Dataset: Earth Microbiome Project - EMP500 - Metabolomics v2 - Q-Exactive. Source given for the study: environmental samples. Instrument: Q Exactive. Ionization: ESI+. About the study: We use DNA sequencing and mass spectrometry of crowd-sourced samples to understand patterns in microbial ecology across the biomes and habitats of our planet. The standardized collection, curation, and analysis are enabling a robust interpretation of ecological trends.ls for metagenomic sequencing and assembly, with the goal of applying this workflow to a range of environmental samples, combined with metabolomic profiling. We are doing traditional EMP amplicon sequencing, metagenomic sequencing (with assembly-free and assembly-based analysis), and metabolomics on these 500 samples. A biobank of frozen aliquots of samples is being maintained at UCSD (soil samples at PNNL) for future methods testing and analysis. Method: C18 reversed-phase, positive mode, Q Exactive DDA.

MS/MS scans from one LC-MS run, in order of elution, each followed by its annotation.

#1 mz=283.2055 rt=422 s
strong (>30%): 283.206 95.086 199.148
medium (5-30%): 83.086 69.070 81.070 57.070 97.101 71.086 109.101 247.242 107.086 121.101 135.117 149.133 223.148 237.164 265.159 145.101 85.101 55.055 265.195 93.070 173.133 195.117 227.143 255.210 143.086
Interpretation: Ion formula C20H27O+; adduct and structure open.
Peaks:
- 55.055: C4H7+
- 57.070: C4H9+
- 69.070: C5H9+
- 71.086: C5H11+
- 81.070: C6H9+
- 83.086: C6H11+
- 85.101: C6H13+
- 93.070: C7H9+
- 95.086: C7H11+
- 97.101: C7H13+
- 107.086: C8H11+
- 109.101: C8H13+
- 143.086: C11H11+
- 149.133: C11H17+
- 195.117: C15H15+ loss of C5H12O
- 199.148: C15H19+ loss of C5H8O
- 223.148: C17H19+ loss of C3H8O
- 227.143: C16H19O+ loss of C4H8
- 237.164: C18H21+ loss of C2H6O
- 255.210: C19H27+ loss of CO
- 265.195: C20H25+ loss of H2O
- 283.206: C20H27O+ precursor

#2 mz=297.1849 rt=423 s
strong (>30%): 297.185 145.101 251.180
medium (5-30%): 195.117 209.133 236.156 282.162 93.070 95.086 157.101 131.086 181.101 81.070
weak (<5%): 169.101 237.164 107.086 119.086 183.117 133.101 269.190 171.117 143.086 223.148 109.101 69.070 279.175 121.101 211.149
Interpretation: Ion formula C20H25O2+; adduct and structure open.
Peaks:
- 69.070: C5H9+
- 81.070: C6H9+
- 93.070: C7H9+
- 95.086: C7H11+
- 107.086: C8H11+
- 109.101: C8H13+
- 119.086: C9H11+
- 143.086: C11H11+
- 169.101: C13H13+
- 181.101: C14H13+
- 183.117: C14H15+
- 195.117: C15H15+
- 209.133: C16H17+ loss of C4H8O2
- 211.149: C16H19+ loss of C4H6O2
- 223.148: C17H19+ loss of C3H6O2
- 236.156: C18H20+•
- 237.164: C18H21+ loss of C2H4O2
- 251.180: C19H23+ loss of CH2O2
- 269.190: C19H25O+ loss of CO
- 279.175: C20H23O+ loss of H2O
- 282.162: C19H22O2+•
- 297.185: C20H25O2+ precursor

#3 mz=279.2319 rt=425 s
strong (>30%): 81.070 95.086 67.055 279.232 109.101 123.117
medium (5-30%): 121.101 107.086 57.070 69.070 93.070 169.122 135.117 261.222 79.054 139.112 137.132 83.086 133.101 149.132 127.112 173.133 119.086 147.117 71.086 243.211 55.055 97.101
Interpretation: Ion formula C18H31O2+; adduct and structure open.
Peaks:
- 55.055: C4H7+
- 57.070: C4H9+
- 67.055: C5H7+
- 69.070: C5H9+
- 71.086: C5H11+
- 79.054: C6H7+
- 81.070: C6H9+
- 83.086: C6H11+
- 93.070: C7H9+
- 95.086: C7H11+
- 97.101: C7H13+
- 107.086: C8H11+
- 109.101: C8H13+
- 119.086: C9H11+
- 123.117: C9H15+
- 127.112: C8H15O+
- 137.132: C10H17+
- 139.112: C9H15O+
- 149.132: C11H17+
- 169.122: C10H17O2+
- 243.211: C18H27+ loss of 2 H2O
- 261.222: C18H29O+ loss of H2O
- 279.232: C18H31O2+ precursor

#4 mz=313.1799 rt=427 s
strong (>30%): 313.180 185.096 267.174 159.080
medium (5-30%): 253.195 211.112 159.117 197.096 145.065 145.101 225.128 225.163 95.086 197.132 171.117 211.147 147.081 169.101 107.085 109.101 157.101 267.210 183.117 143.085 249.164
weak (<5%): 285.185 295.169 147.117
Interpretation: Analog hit: 7-hydroxy-1,4a-dimethyl-9-oxo-7-propan-2-yl-2,3,4,4b,5,6,10,10a-octahydrophenanthrene-1-carboxylic acid | CC(C)C1(O)C=C2C(=O)CC3C(C)(C(=O)O)CCCC3(C)C2CC1 | [M+H-H2O]+ | delta -4.0313 | -H4. That gives C20H25O3+. The link is tentative.
Peaks:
- 95.086: C7H11+
- 107.085: C8H11+
- 109.101: C8H13+
- 143.085: C11H11+
- 145.065: C10H9O+
- 147.081: C10H11O+
- 159.080: C11H11O+
- 169.101: C13H13+
- 183.117: C14H15+
- 185.096: C13H13O+
- 197.096: C14H13O+
- 197.132: C15H17+
- 211.112: C15H15O+
- 211.147: C16H19+
- 225.128: C16H17O+ loss of C4H8O2
- 225.163: C17H21+ loss of C3H4O3
- 249.164: C19H21+ loss of CH2O2 + H2O
- 267.174: C19H23O+ loss of CH2O2
- 295.169: C20H23O2+ loss of H2O
- 313.180: C20H25O3+ precursor

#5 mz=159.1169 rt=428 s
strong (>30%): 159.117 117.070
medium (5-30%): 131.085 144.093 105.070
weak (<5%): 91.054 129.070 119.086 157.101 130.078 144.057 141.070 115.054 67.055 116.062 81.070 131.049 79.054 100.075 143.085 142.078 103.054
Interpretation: Ion formula C12H15+; adduct and structure open.
Peaks:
- 91.054: C7H7+ loss of C5H8
- 105.070: C8H9+ loss of C4H6
- 117.070: C9H9+ loss of C3H6
- 119.086: C9H11+ loss of C3H4
- 129.070: C10H9+ loss of C2H6
- 144.093: C11H12+•

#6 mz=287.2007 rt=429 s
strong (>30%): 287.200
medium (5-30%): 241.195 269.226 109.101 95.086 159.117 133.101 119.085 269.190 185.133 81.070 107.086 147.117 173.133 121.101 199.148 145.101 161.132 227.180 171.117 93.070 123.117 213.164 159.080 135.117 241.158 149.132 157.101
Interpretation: Ion formula C19H27O2+; adduct and structure open.
Peaks:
- 81.070: C6H9+
- 93.070: C7H9+
- 95.086: C7H11+
- 107.086: C8H11+
- 109.101: C8H13+
- 119.085: C9H11+
- 123.117: C9H15+
- 149.132: C11H17+
- 159.080: C11H11O+
- 161.132: C12H17+
- 185.133: C14H17+
- 199.148: C15H19+ loss of C4H8O2
- 213.164: C16H21+ loss of C3H6O2
- 227.180: C17H23+ loss of C2H4O2
- 241.158: C17H21O+ loss of C2H6O
- 241.195: C18H25+ loss of CH2O2
- 269.190: C19H25O+ loss of H2O
- 287.200: C19H27O2+ precursor

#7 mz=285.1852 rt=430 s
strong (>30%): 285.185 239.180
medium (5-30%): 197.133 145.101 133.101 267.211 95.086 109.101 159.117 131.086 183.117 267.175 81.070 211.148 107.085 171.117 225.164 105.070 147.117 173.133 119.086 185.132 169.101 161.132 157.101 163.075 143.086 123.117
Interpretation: Ion formula C19H25O2+; adduct and structure open.
Peaks:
- 81.070: C6H9+
- 95.086: C7H11+
- 105.070: C8H9+
- 107.085: C8H11+
- 109.101: C8H13+
- 119.086: C9H11+
- 123.117: C9H15+
- 143.086: C11H11+
- 161.132: C12H17+
- 163.075: C10H11O2+
- 169.101: C13H13+
- 183.117: C14H15+
- 185.132: C14H17+
- 197.133: C15H17+ loss of C4H8O2
- 211.148: C16H19+ loss of C3H6O2
- 225.164: C17H21+ loss of C2H4O2
- 239.180: C18H23+ loss of CH2O2
- 267.175: C19H23O+ loss of H2O
- 285.185: C19H25O2+ precursor

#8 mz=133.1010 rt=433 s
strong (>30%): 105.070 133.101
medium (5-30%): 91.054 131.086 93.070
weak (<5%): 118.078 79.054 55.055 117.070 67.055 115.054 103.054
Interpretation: Ion formula C10H13+; adduct and structure open.
Peaks:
- 91.054: C7H7+ loss of C3H6
- 93.070: C7H9+ loss of C3H4
- 105.070: C8H9+ loss of C2H4
